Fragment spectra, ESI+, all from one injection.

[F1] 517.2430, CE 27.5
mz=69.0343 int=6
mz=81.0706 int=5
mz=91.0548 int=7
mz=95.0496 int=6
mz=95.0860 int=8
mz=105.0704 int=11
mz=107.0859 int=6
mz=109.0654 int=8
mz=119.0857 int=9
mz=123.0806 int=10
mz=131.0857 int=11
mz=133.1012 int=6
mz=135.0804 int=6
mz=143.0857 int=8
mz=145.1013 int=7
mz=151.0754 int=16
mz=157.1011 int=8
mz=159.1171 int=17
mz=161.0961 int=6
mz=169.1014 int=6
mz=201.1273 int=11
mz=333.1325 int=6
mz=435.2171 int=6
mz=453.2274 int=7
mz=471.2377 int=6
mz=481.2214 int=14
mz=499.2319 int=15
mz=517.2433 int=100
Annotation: Ion formula C28H37O9+; adduct and structure open.
Annotated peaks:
- m/z 69.0343 C4H5O+
- m/z 81.0706 C6H9+
- m/z 91.0548 C7H7+
- m/z 95.0496 C6H7O+
- m/z 95.0860 C7H11+
- m/z 105.0704 C8H9+
- m/z 107.0859 C8H11+
- m/z 109.0654 C7H9O+
- m/z 119.0857 C9H11+
- m/z 123.0806 C8H11O+
- m/z 131.0857 C10H11+
- m/z 133.1012 C10H13+
- m/z 135.0804 C9H11O+
- m/z 143.0857 C11H11+
- m/z 145.1013 C11H13+
- m/z 151.0754 C9H11O2+
- m/z 157.1011 C12H13+
- m/z 159.1171 C12H15+
- m/z 161.0961 C11H13O+
- m/z 169.1014 C13H13+
- m/z 201.1273 C14H17O+
- m/z 435.2171 C27H31O5+ (loss of CH6O4)
- m/z 453.2274 C27H33O6+ (loss of CH2O2 + H2O)
- m/z 471.2377 C27H35O7+ (loss of CH2O2)
- m/z 481.2214 C28H33O7+ (loss of 2 H2O)
- m/z 499.2319 C28H35O8+ (loss of H2O)
- m/z 517.2433 C28H37O9+ precursor

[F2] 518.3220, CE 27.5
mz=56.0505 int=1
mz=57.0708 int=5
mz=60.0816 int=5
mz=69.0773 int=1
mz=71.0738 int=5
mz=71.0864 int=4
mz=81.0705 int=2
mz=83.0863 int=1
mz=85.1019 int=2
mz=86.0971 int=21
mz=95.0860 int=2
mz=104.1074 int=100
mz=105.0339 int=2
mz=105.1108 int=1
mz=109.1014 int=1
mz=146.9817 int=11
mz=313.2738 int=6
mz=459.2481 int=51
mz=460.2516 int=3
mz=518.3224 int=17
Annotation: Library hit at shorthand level: LPC 16:0 | C24H50NO7P | [M+Na]+.
Annotated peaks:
- m/z 57.0708 C4H9+
- m/z 60.0816 C3H10N+
- m/z 71.0864 C5H11+
- m/z 86.0971 C5H12N+
- m/z 95.0860 C7H11+
- m/z 104.1074 C5H14NO+
- m/z 146.9817 C2H5NaO4P+
- m/z 313.2738 C19H37O3+
- m/z 459.2481 C21H41NaO7P+ (loss of C3H9N)
- m/z 518.3224 C24H50NNaO7P+ precursor

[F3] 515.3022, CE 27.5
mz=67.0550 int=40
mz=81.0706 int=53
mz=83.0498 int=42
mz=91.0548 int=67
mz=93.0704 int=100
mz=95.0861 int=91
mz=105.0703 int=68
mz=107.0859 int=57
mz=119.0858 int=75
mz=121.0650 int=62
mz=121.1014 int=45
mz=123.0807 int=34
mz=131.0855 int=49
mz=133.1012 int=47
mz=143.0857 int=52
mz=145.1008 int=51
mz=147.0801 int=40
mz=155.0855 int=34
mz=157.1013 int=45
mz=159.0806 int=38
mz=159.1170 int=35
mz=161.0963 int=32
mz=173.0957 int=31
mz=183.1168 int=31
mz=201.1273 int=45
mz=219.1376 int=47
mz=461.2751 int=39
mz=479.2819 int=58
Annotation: C30H43O7+ fits the precursor and fragments; [M+H]+ of C30H42O7. Structure not assigned.
Annotated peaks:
- m/z 67.0550 C5H7+
- m/z 81.0706 C6H9+
- m/z 83.0498 C5H7O+
- m/z 91.0548 C7H7+
- m/z 93.0704 C7H9+
- m/z 95.0861 C7H11+
- m/z 105.0703 C8H9+
- m/z 107.0859 C8H11+
- m/z 119.0858 C9H11+
- m/z 121.0650 C8H9O+
- m/z 121.1014 C9H13+
- m/z 123.0807 C8H11O+
- m/z 131.0855 C10H11+
- m/z 133.1012 C10H13+
- m/z 143.0857 C11H11+
- m/z 145.1008 C11H13+
- m/z 147.0801 C10H11O+
- m/z 155.0855 C12H11+
- m/z 157.1013 C12H13+
- m/z 159.0806 C11H11O+
- m/z 159.1170 C12H15+
- m/z 161.0963 C11H13O+
- m/z 173.0957 C12H13O+
- m/z 183.1168 C14H15+
- m/z 201.1273 C14H17O+
- m/z 219.1376 C14H19O2+

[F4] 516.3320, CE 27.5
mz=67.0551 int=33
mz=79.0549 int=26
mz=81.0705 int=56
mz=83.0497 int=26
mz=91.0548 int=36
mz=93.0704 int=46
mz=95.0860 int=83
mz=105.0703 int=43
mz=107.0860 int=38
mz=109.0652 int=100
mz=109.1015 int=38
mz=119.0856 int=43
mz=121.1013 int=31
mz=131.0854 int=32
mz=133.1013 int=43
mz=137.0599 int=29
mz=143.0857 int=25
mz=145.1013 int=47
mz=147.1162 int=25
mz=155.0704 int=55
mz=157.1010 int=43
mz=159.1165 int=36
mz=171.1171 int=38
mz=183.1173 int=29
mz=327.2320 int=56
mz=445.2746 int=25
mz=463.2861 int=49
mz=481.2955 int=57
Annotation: Ion formula C30H46NO6+; adduct and structure open.
Annotated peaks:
- m/z 67.0551 C5H7+
- m/z 79.0549 C6H7+
- m/z 81.0705 C6H9+
- m/z 83.0497 C5H7O+
- m/z 91.0548 C7H7+
- m/z 93.0704 C7H9+
- m/z 95.0860 C7H11+
- m/z 105.0703 C8H9+
- m/z 107.0860 C8H11+
- m/z 109.0652 C7H9O+
- m/z 109.1015 C8H13+
- m/z 119.0856 C9H11+
- m/z 121.1013 C9H13+
- m/z 131.0854 C10H11+
- m/z 133.1013 C10H13+
- m/z 137.0599 C8H9O2+
- m/z 143.0857 C11H11+
- m/z 145.1013 C11H13+
- m/z 147.1162 C11H15+
- m/z 155.0704 C8H11O3+
- m/z 157.1010 C12H13+
- m/z 159.1165 C12H15+
- m/z 171.1171 C13H15+
- m/z 183.1173 C14H15+
- m/z 327.2320 C22H31O2+ (loss of C8H15NO4)
- m/z 445.2746 C30H37O3+ (loss of H9NO3)
- m/z 463.2861 C30H39O4+ (loss of 2 H2O + NH3)
- m/z 481.2955 C30H41O5+ (loss of H2O + NH3)

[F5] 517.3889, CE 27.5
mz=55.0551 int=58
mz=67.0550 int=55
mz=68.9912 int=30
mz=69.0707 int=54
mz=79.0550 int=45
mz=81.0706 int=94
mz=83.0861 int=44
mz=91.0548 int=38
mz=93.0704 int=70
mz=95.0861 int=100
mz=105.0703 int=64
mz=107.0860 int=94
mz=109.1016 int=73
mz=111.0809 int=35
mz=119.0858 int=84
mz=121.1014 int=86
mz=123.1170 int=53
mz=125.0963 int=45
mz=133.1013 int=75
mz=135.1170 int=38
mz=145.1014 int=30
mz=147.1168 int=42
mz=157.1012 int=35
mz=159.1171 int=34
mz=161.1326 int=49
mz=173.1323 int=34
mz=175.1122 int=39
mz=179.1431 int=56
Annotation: Ion formula C32H53O5+; adduct and structure open.
Annotated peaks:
- m/z 55.0551 C4H7+
- m/z 67.0550 C5H7+
- m/z 69.0707 C5H9+
- m/z 79.0550 C6H7+
- m/z 81.0706 C6H9+
- m/z 83.0861 C6H11+
- m/z 91.0548 C7H7+
- m/z 93.0704 C7H9+
- m/z 95.0861 C7H11+
- m/z 105.0703 C8H9+
- m/z 107.0860 C8H11+
- m/z 109.1016 C8H13+
- m/z 111.0809 C7H11O+
- m/z 119.0858 C9H11+
- m/z 121.1014 C9H13+
- m/z 123.1170 C9H15+
- m/z 125.0963 C8H13O+
- m/z 133.1013 C10H13+
- m/z 135.1170 C10H15+
- m/z 145.1014 C11H13+
- m/z 147.1168 C11H15+
- m/z 157.1012 C12H13+
- m/z 159.1171 C12H15+
- m/z 161.1326 C12H17+
- m/z 173.1323 C13H17+
- m/z 175.1122 C12H15O+
- m/z 179.1431 C12H19O+

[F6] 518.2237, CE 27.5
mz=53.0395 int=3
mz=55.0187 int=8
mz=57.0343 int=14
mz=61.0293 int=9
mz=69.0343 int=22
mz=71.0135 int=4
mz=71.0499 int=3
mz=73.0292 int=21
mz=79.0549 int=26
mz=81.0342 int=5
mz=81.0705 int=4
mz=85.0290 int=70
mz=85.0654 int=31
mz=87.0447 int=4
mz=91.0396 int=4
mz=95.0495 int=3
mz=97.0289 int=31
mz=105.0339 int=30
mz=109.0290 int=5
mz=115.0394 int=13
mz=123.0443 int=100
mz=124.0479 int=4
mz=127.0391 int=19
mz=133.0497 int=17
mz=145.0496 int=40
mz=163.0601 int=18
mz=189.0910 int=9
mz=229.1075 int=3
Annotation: Likely formula C23H32O12 ([M+NH4]+, ion C23H36NO12+).
Annotated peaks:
- m/z 55.0187 C3H3O+
- m/z 57.0343 C3H5O+
- m/z 61.0293 C2H5O2+
- m/z 69.0343 C4H5O+
- m/z 73.0292 C3H5O2+
- m/z 79.0549 C6H7+
- m/z 81.0342 C5H5O+
- m/z 85.0290 C4H5O2+
- m/z 85.0654 C5H9O+
- m/z 97.0289 C5H5O2+
- m/z 105.0339 C7H5O+
- m/z 109.0290 C6H5O2+
- m/z 115.0394 C5H7O3+
- m/z 123.0443 C7H7O2+
- m/z 127.0391 C6H7O3+
- m/z 133.0497 C5H9O4+
- m/z 145.0496 C6H9O4+
- m/z 163.0601 C6H11O5+
- m/z 189.0910 C12H13O2+

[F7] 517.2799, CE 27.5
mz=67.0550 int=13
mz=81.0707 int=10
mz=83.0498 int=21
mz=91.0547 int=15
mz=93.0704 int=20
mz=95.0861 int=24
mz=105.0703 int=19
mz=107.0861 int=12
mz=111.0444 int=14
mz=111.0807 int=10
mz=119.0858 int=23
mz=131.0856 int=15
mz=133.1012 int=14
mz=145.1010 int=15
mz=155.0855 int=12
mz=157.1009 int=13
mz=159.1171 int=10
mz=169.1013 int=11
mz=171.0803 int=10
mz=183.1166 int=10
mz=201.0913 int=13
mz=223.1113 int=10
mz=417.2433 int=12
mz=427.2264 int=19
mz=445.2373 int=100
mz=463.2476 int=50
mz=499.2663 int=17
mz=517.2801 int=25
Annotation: Likely formula C29H40O8 ([M+H]+, ion C29H41O8+).
Annotated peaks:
- m/z 67.0550 C5H7+
- m/z 81.0707 C6H9+
- m/z 83.0498 C5H7O+
- m/z 91.0547 C7H7+
- m/z 93.0704 C7H9+
- m/z 95.0861 C7H11+
- m/z 105.0703 C8H9+
- m/z 107.0861 C8H11+
- m/z 111.0444 C6H7O2+
- m/z 111.0807 C7H11O+
- m/z 119.0858 C9H11+
- m/z 131.0856 C10H11+
- m/z 133.1012 C10H13+
- m/z 145.1010 C11H13+
- m/z 155.0855 C12H11+
- m/z 157.1009 C12H13+
- m/z 159.1171 C12H15+
- m/z 169.1013 C13H13+
- m/z 171.0803 C12H11O+
- m/z 183.1166 C14H15+
- m/z 201.0913 C13H13O2+
- m/z 223.1113 C16H15O+
- m/z 417.2433 C28H33O3+ (loss of CH8O5)
- m/z 427.2264 C29H31O3+ (loss of H10O5)
- m/z 445.2373 C29H33O4+ (loss of H8O4)
- m/z 463.2476 C29H35O5+ (loss of 3 H2O)
- m/z 517.2801 C29H41O8+ precursor

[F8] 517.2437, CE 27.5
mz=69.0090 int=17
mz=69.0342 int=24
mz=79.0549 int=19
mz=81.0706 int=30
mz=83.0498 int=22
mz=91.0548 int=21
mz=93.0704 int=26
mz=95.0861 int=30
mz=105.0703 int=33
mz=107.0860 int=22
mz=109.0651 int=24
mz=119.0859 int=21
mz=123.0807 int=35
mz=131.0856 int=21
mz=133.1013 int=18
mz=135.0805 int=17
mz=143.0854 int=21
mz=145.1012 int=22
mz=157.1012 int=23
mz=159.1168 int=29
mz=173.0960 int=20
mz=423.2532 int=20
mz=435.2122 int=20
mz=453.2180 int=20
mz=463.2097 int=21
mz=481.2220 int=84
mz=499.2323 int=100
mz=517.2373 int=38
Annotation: Ion formula C28H37O9+; adduct and structure open.
Annotated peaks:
- m/z 69.0342 C4H5O+
- m/z 79.0549 C6H7+
- m/z 81.0706 C6H9+
- m/z 83.0498 C5H7O+
- m/z 91.0548 C7H7+
- m/z 93.0704 C7H9+
- m/z 95.0861 C7H11+
- m/z 105.0703 C8H9+
- m/z 107.0860 C8H11+
- m/z 109.0651 C7H9O+
- m/z 119.0859 C9H11+
- m/z 123.0807 C8H11O+
- m/z 131.0856 C10H11+
- m/z 133.1013 C10H13+
- m/z 135.0805 C9H11O+
- m/z 143.0854 C11H11+
- m/z 145.1012 C11H13+
- m/z 157.1012 C12H13+
- m/z 159.1168 C12H15+
- m/z 173.0960 C12H13O+
- m/z 481.2220 C28H33O7+ (loss of 2 H2O)
- m/z 499.2323 C28H35O8+ (loss of H2O)

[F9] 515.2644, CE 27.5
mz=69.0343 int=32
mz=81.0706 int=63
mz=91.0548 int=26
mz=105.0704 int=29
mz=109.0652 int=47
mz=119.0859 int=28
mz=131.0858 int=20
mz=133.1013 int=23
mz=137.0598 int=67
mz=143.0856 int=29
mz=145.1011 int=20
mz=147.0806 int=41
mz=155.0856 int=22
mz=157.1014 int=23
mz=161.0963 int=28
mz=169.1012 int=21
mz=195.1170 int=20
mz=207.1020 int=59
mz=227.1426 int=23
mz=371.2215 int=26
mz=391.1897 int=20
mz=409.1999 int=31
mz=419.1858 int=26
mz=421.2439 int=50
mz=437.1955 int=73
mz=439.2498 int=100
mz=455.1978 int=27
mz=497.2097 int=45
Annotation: Ion formula C29H39O8+; adduct and structure open.
Annotated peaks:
- m/z 69.0343 C4H5O+
- m/z 81.0706 C6H9+
- m/z 91.0548 C7H7+
- m/z 105.0704 C8H9+
- m/z 109.0652 C7H9O+
- m/z 119.0859 C9H11+
- m/z 131.0858 C10H11+
- m/z 133.1013 C10H13+
- m/z 137.0598 C8H9O2+
- m/z 143.0856 C11H11+
- m/z 145.1011 C11H13+
- m/z 147.0806 C10H11O+
- m/z 155.0856 C12H11+
- m/z 157.1014 C12H13+
- m/z 161.0963 C11H13O+
- m/z 169.1012 C13H13+
- m/z 195.1170 C15H15+
- m/z 207.1020 C12H15O3+
- m/z 227.1426 C16H19O+
- m/z 371.2215 C23H31O4+ (loss of C6H8O4)
- m/z 419.1858 C26H27O5+ (loss of C3H12O3)
- m/z 437.1955 C26H29O6+ (loss of C3H10O2)
- m/z 439.2498 C27H35O5+ (loss of C2H4O3)

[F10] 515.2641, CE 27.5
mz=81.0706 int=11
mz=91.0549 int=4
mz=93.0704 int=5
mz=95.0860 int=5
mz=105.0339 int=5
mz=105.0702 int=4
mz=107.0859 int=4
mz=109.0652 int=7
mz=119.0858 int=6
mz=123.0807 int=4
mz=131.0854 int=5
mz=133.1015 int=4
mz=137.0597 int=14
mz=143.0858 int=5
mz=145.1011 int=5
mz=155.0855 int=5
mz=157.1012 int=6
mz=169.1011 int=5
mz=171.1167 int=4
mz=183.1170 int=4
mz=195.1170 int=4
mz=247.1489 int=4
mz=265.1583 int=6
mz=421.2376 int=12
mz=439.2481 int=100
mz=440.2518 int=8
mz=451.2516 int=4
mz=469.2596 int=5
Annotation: Ion formula C29H39O8+; adduct and structure open.
Annotated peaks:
- m/z 81.0706 C6H9+
- m/z 93.0704 C7H9+
- m/z 95.0860 C7H11+
- m/z 105.0339 C7H5O+
- m/z 105.0702 C8H9+
- m/z 107.0859 C8H11+
- m/z 109.0652 C7H9O+
- m/z 119.0858 C9H11+
- m/z 131.0854 C10H11+
- m/z 133.1015 C10H13+
- m/z 137.0597 C8H9O2+
- m/z 143.0858 C11H11+
- m/z 145.1011 C11H13+
- m/z 155.0855 C12H11+
- m/z 157.1012 C12H13+
- m/z 169.1011 C13H13+
- m/z 247.1489 C19H19+
- m/z 265.1583 C19H21O+
- m/z 421.2376 C27H33O4+ (loss of C2H6O4)
- m/z 439.2481 C27H35O5+ (loss of C2H4O3)
- m/z 469.2596 C28H37O6+ (loss of CH2O2)

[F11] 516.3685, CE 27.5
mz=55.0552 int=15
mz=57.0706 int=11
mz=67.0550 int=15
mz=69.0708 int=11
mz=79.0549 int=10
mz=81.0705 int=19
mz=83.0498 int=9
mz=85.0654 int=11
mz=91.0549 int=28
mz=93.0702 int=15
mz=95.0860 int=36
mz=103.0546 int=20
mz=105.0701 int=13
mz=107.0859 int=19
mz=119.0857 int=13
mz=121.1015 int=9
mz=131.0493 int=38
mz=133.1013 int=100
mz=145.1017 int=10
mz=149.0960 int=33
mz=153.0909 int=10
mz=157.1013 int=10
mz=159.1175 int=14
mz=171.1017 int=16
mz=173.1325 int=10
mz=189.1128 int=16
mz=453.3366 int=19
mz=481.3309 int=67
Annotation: Ion formula probably C31H50NO5+.
Annotated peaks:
- m/z 55.0552 C4H7+
- m/z 57.0706 C4H9+
- m/z 67.0550 C5H7+
- m/z 69.0708 C5H9+
- m/z 79.0549 C6H7+
- m/z 81.0705 C6H9+
- m/z 83.0498 C5H7O+
- m/z 85.0654 C5H9O+
- m/z 91.0549 C7H7+
- m/z 93.0702 C7H9+
- m/z 95.0860 C7H11+
- m/z 103.0546 C8H7+
- m/z 105.0701 C8H9+
- m/z 107.0859 C8H11+
- m/z 119.0857 C9H11+
- m/z 121.1015 C9H13+
- m/z 131.0493 C9H7O+
- m/z 133.1013 C10H13+
- m/z 145.1017 C11H13+
- m/z 149.0960 C10H13O+
- m/z 153.0909 C9H13O2+
- m/z 157.1013 C12H13+
- m/z 159.1175 C12H15+
- m/z 171.1017 C9H15O3+
- m/z 173.1325 C13H17+
- m/z 189.1128 C9H17O4+
- m/z 453.3366 C30H45O3+ (loss of CH5NO2)
- m/z 481.3309 C31H45O4+ (loss of H2O + NH3)

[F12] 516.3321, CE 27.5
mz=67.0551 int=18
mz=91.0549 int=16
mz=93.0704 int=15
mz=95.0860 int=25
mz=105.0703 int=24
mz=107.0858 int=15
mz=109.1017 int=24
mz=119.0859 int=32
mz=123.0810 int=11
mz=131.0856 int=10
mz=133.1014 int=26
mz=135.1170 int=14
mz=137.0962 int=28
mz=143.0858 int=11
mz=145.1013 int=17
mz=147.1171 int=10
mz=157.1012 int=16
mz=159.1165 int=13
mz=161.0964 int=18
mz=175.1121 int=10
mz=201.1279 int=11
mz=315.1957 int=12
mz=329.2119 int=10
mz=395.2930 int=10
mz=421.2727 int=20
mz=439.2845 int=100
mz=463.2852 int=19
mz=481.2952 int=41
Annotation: Likely formula C30H42O6 ([M+NH4]+, ion C30H46NO6+).
Annotated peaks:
- m/z 67.0551 C5H7+
- m/z 91.0549 C7H7+
- m/z 93.0704 C7H9+
- m/z 95.0860 C7H11+
- m/z 105.0703 C8H9+
- m/z 107.0858 C8H11+
- m/z 109.1017 C8H13+
- m/z 119.0859 C9H11+
- m/z 123.0810 C8H11O+
- m/z 131.0856 C10H11+
- m/z 133.1014 C10H13+
- m/z 135.1170 C10H15+
- m/z 137.0962 C9H13O+
- m/z 143.0858 C11H11+
- m/z 145.1013 C11H13+
- m/z 147.1171 C11H15+
- m/z 157.1012 C12H13+
- m/z 159.1165 C12H15+
- m/z 161.0964 C11H13O+
- m/z 175.1121 C12H15O+
- m/z 201.1279 C14H17O+
- m/z 315.1957 C20H27O3+
- m/z 329.2119 C21H29O3+ (loss of C9H17NO3)
- m/z 439.2845 C28H39O4+ (loss of C2H7NO2)
- m/z 463.2852 C30H39O4+ (loss of 2 H2O + NH3)
- m/z 481.2952 C30H41O5+ (loss of H2O + NH3)

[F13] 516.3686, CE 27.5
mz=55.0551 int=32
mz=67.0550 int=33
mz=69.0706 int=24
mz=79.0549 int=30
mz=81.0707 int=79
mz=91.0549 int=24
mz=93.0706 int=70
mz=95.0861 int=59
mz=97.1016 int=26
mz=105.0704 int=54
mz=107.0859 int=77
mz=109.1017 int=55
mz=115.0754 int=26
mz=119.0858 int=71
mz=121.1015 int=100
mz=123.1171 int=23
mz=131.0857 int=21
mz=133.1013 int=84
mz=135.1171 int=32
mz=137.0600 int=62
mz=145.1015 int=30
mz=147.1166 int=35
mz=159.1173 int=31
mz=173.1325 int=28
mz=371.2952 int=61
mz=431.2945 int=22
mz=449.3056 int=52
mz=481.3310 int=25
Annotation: Likely formula C31H46O5 ([M+NH4]+, ion C31H50NO5+).
Annotated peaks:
- m/z 55.0551 C4H7+
- m/z 67.0550 C5H7+
- m/z 69.0706 C5H9+
- m/z 79.0549 C6H7+
- m/z 81.0707 C6H9+
- m/z 91.0549 C7H7+
- m/z 93.0706 C7H9+
- m/z 95.0861 C7H11+
- m/z 97.1016 C7H13+
- m/z 105.0704 C8H9+
- m/z 107.0859 C8H11+
- m/z 109.1017 C8H13+
- m/z 115.0754 C6H11O2+
- m/z 119.0858 C9H11+
- m/z 121.1015 C9H13+
- m/z 123.1171 C9H15+
- m/z 131.0857 C10H11+
- m/z 133.1013 C10H13+
- m/z 135.1171 C10H15+
- m/z 137.0600 C8H9O2+
- m/z 145.1015 C11H13+
- m/z 147.1166 C11H15+
- m/z 159.1173 C12H15+
- m/z 173.1325 C13H17+
- m/z 371.2952 C25H39O2+ (loss of C6H11NO3)
- m/z 431.2945 C30H39O2+ (loss of CH11NO3)
- m/z 449.3056 C30H41O3+ (loss of CH9NO2)
- m/z 481.3310 C31H45O4+ (loss of H2O + NH3)

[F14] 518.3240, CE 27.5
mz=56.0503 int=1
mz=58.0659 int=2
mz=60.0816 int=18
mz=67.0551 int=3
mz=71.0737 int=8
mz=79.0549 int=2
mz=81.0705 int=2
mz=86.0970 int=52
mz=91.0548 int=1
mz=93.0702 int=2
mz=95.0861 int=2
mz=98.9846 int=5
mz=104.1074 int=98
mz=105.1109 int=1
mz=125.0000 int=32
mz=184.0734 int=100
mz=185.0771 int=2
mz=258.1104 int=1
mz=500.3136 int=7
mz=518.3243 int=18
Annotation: Level 3: LPC 18:3 | C26H48NO7P | [M+H]+. Double-bond position and branching are not determined.
Annotated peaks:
- m/z 60.0816 C3H10N+
- m/z 86.0970 C5H12N+
- m/z 98.9846 H4O4P+
- m/z 104.1074 C5H14NO+
- m/z 125.0000 C2H6O4P+
- m/z 184.0734 C5H15NO4P+
- m/z 500.3136 C26H47NO6P+ (loss of H2O)
- m/z 518.3243 C26H49NO7P+ precursor

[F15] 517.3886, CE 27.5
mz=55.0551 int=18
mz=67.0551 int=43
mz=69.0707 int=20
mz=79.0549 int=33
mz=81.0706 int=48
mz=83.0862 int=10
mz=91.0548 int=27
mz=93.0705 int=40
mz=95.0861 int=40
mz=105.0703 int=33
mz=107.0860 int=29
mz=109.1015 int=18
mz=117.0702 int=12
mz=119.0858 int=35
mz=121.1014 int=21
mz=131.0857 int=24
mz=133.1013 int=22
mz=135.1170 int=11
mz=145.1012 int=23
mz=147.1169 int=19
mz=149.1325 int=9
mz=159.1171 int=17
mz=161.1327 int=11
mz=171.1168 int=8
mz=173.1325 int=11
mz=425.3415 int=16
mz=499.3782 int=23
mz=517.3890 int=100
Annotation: Ion formula C32H53O5+; adduct and structure open.
Annotated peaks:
- m/z 55.0551 C4H7+
- m/z 67.0551 C5H7+
- m/z 69.0707 C5H9+
- m/z 79.0549 C6H7+
- m/z 81.0706 C6H9+
- m/z 83.0862 C6H11+
- m/z 91.0548 C7H7+
- m/z 93.0705 C7H9+
- m/z 95.0861 C7H11+
- m/z 105.0703 C8H9+
- m/z 107.0860 C8H11+
- m/z 109.1015 C8H13+
- m/z 117.0702 C9H9+
- m/z 119.0858 C9H11+
- m/z 121.1014 C9H13+
- m/z 131.0857 C10H11+
- m/z 133.1013 C10H13+
- m/z 135.1170 C10H15+
- m/z 145.1012 C11H13+
- m/z 147.1169 C11H15+
- m/z 149.1325 C11H17+
- m/z 159.1171 C12H15+
- m/z 161.1327 C12H17+
- m/z 171.1168 C13H15+
- m/z 173.1325 C13H17+
- m/z 425.3415 C29H45O2+ (loss of C3H8O3)
- m/z 499.3782 C32H51O4+ (loss of H2O)
- m/z 517.3890 C32H53O5+ precursor

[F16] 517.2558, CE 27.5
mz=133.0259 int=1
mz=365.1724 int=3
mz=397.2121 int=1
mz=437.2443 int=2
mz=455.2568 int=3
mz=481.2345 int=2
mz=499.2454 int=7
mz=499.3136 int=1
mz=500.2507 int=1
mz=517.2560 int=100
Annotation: Likely formula C30H38O6 ([M+Na]+, ion C30H38NaO6+).
Annotated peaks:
- m/z 133.0259 C6H6NaO2+
- m/z 365.1724 C21H26NaO4+ (loss of C9H12O2)
- m/z 455.2568 C29H36NaO3+ (loss of CH2O3)
- m/z 499.2454 C30H36NaO5+ (loss of H2O)
- m/z 517.2560 C30H38NaO6+ precursor

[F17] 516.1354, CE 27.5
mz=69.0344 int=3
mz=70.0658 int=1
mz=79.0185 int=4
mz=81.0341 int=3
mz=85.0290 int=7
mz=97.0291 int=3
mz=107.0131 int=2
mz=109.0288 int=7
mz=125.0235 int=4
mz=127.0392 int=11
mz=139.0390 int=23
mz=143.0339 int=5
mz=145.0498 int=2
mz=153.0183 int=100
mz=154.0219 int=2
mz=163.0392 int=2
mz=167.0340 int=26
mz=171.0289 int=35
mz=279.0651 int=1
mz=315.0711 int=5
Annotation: Likely formula C21H22O14 ([M+NH4]+, ion C21H26NO14+).
Annotated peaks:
- m/z 85.0290 C4H5O2+
- m/z 109.0288 C6H5O2+
- m/z 127.0392 C6H7O3+
- m/z 139.0390 C7H7O3+
- m/z 143.0339 C6H7O4+
- m/z 153.0183 C7H5O4+
- m/z 167.0340 C8H7O4+
- m/z 171.0289 C7H7O5+
- m/z 315.0711 C13H15O9+

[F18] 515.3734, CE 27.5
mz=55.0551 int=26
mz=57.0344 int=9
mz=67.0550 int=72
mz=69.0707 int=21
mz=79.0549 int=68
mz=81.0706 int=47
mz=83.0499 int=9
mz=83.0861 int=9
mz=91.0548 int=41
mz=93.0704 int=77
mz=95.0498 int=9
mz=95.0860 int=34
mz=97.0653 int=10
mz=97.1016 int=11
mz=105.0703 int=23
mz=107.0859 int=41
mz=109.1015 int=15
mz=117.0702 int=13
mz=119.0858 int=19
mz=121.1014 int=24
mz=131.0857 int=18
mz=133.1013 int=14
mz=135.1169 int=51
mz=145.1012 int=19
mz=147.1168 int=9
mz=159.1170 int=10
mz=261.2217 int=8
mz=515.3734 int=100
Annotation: Ion formula C32H51O5+; adduct and structure open.
Annotated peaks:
- m/z 55.0551 C4H7+
- m/z 57.0344 C3H5O+
- m/z 67.0550 C5H7+
- m/z 69.0707 C5H9+
- m/z 79.0549 C6H7+
- m/z 81.0706 C6H9+
- m/z 83.0499 C5H7O+
- m/z 83.0861 C6H11+
- m/z 91.0548 C7H7+
- m/z 93.0704 C7H9+
- m/z 95.0498 C6H7O+
- m/z 95.0860 C7H11+
- m/z 97.0653 C6H9O+
- m/z 97.1016 C7H13+
- m/z 105.0703 C8H9+
- m/z 107.0859 C8H11+
- m/z 109.1015 C8H13+
- m/z 117.0702 C9H9+
- m/z 119.0858 C9H11+
- m/z 121.1014 C9H13+
- m/z 131.0857 C10H11+
- m/z 133.1013 C10H13+
- m/z 135.1169 C10H15+
- m/z 145.1012 C11H13+
- m/z 147.1168 C11H15+
- m/z 159.1170 C12H15+
- m/z 261.2217 C18H29O+
- m/z 515.3734 C32H51O5+ precursor

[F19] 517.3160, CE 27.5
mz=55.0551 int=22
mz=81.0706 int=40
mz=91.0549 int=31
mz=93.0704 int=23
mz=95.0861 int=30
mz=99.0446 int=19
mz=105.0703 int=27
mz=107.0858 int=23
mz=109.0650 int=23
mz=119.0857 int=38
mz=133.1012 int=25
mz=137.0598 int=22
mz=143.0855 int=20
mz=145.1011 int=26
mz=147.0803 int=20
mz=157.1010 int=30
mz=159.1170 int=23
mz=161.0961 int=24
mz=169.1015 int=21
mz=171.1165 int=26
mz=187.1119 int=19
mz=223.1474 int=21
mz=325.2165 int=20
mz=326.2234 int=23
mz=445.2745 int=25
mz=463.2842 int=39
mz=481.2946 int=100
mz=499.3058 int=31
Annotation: Ion formula C30H45O7+; adduct and structure open.
Annotated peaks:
- m/z 55.0551 C4H7+
- m/z 81.0706 C6H9+
- m/z 91.0549 C7H7+
- m/z 93.0704 C7H9+
- m/z 95.0861 C7H11+
- m/z 99.0446 C5H7O2+
- m/z 105.0703 C8H9+
- m/z 107.0858 C8H11+
- m/z 109.0650 C7H9O+
- m/z 119.0857 C9H11+
- m/z 133.1012 C10H13+
- m/z 137.0598 C8H9O2+
- m/z 143.0855 C11H11+
- m/z 145.1011 C11H13+
- m/z 147.0803 C10H11O+
- m/z 157.1010 C12H13+
- m/z 159.1170 C12H15+
- m/z 161.0961 C11H13O+
- m/z 169.1015 C13H13+
- m/z 171.1165 C13H15+
- m/z 187.1119 C13H15O+
- m/z 325.2165 C22H29O2+ (loss of C8H16O5)
- m/z 445.2745 C30H37O3+ (loss of H8O4)
- m/z 463.2842 C30H39O4+ (loss of 3 H2O)
- m/z 481.2946 C30H41O5+ (loss of 2 H2O)
- m/z 499.3058 C30H43O6+ (loss of H2O)

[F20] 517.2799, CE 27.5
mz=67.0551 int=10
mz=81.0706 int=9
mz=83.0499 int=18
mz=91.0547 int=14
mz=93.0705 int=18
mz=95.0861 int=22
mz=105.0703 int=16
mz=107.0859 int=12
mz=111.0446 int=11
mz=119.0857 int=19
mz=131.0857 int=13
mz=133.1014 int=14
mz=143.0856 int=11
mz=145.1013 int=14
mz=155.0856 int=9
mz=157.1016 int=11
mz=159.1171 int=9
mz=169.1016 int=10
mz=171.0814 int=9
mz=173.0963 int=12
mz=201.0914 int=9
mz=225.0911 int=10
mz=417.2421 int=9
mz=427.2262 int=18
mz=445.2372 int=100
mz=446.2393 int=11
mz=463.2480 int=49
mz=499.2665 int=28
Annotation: Ion formula C29H41O8+; adduct and structure open.
Annotated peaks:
- m/z 67.0551 C5H7+
- m/z 81.0706 C6H9+
- m/z 83.0499 C5H7O+
- m/z 91.0547 C7H7+
- m/z 93.0705 C7H9+
- m/z 95.0861 C7H11+
- m/z 105.0703 C8H9+
- m/z 107.0859 C8H11+
- m/z 111.0446 C6H7O2+
- m/z 119.0857 C9H11+
- m/z 131.0857 C10H11+
- m/z 133.1014 C10H13+
- m/z 143.0856 C11H11+
- m/z 145.1013 C11H13+
- m/z 155.0856 C12H11+
- m/z 157.1016 C12H13+
- m/z 159.1171 C12H15+
- m/z 169.1016 C13H13+
- m/z 171.0814 C12H11O+
- m/z 173.0963 C12H13O+
- m/z 201.0914 C13H13O2+
- m/z 225.0911 C15H13O2+
- m/z 417.2421 C28H33O3+ (loss of CH8O5)
- m/z 427.2262 C29H31O3+ (loss of H10O5)
- m/z 445.2372 C29H33O4+ (loss of H8O4)
- m/z 463.2480 C29H35O5+ (loss of 3 H2O)

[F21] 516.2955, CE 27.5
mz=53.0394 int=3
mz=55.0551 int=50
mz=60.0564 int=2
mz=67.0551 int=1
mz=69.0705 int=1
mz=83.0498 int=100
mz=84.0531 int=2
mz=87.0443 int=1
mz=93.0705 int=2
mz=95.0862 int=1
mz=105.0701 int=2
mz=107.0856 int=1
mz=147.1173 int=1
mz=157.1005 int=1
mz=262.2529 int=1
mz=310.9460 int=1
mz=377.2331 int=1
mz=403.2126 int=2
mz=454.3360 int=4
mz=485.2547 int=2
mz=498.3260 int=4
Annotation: Likely formula C29H38O7 ([M+NH4]+, ion C29H42NO7+).
Candidates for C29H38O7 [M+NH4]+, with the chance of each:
- Acrihellin, CC(C)=CC(=O)OC1CCC2(C=O)C3CCC4(C)C(c5ccc(=O)oc5)CCC4(O)C3CCC2(O)C1, p=0.30
- none of these, p=0.70
Annotated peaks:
- m/z 55.0551 C4H7+
- m/z 83.0498 C5H7O+

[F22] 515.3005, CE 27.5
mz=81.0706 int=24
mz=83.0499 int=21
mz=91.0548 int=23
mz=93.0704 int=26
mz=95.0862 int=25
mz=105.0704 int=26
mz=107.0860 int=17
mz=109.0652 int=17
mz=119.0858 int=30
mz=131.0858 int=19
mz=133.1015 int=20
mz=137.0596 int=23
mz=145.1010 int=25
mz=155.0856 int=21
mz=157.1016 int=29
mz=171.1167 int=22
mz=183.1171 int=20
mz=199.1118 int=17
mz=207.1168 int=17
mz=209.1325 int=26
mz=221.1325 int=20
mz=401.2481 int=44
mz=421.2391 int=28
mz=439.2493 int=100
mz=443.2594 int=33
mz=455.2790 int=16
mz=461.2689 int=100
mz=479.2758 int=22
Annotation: Ion formula C30H43O7+; adduct and structure open.
Candidates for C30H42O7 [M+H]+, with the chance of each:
- Angustifodilactone B, CC1=CCC(C(C)(O)C2CCC3(C)C4CC(O)C5C(C)(C)OC(=O)C=CC56CC46CC(O)C23C)OC1=O, p=0.19
- none of these, p=0.81
Annotated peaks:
- m/z 81.0706 C6H9+
- m/z 83.0499 C5H7O+
- m/z 91.0548 C7H7+
- m/z 93.0704 C7H9+
- m/z 95.0862 C7H11+
- m/z 105.0704 C8H9+
- m/z 107.0860 C8H11+
- m/z 109.0652 C7H9O+
- m/z 119.0858 C9H11+
- m/z 131.0858 C10H11+
- m/z 133.1015 C10H13+
- m/z 137.0596 C8H9O2+
- m/z 145.1010 C11H13+
- m/z 155.0856 C12H11+
- m/z 157.1016 C12H13+
- m/z 171.1167 C13H15+
- m/z 183.1171 C14H15+
- m/z 199.1118 C14H15O+
- m/z 207.1168 C16H15+
- m/z 209.1325 C16H17+
- m/z 221.1325 C17H17+
- m/z 401.2481 C28H33O2+ (loss of C2H10O5)
- m/z 421.2391 C27H33O4+ (loss of C3H10O3)
- m/z 439.2493 C27H35O5+ (loss of C3H8O2)
- m/z 443.2594 C30H35O3+ (loss of H8O4)
- m/z 455.2790 C28H39O5+ (loss of C2H4O2)
- m/z 461.2689 C30H37O4+ (loss of 3 H2O)

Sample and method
Organism listed for the study: Schisandra chinensis
Mass spectrometer: Q Exactive
Data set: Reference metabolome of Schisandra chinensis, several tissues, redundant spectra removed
